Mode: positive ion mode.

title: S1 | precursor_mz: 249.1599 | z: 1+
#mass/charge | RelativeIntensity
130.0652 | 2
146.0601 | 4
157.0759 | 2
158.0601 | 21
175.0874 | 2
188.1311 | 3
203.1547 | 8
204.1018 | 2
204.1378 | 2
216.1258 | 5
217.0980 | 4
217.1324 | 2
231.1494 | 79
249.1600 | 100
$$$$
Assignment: Best ion formula, uncertain: C14H21N2O2+. RT = 4.1 min

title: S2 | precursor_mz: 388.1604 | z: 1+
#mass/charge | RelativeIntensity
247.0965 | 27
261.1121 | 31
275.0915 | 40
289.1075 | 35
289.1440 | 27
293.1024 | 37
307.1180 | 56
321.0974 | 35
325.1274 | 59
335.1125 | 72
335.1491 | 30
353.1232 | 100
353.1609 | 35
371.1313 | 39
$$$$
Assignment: Fragment formulas: 353.1232 C17H21O8+, 335.1125 C17H19O7+, 325.1274 C16H21O7+, 307.1180 C16H19O6+, 293.1024 C15H17O6+, 275.0915 C15H15O5+. Ion C17H26NO9+, likely [M+NH4]+ of C17H22O9; structure open. Class: Prenol lipids. RT = 4.2 min

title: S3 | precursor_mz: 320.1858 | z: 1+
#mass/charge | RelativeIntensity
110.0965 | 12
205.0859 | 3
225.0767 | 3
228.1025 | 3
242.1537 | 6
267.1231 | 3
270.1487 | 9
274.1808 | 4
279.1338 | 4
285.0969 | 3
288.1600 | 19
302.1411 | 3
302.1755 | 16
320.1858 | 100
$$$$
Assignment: Fragments: 302.1755 C18H24NO3+, 288.1600 C17H22NO3+, 110.0965 C7H12N+. Composition C18H26NO4+; not identified further. RT = 4.2 min

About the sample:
Source given for the study: environmental samples
MS platform: Q Exactive
Study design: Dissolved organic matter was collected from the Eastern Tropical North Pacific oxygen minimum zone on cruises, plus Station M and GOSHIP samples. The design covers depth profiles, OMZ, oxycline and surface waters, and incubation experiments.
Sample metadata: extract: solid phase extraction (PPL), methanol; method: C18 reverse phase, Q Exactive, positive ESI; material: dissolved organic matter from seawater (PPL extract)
Study: Lab ETNP 2017 and 2018
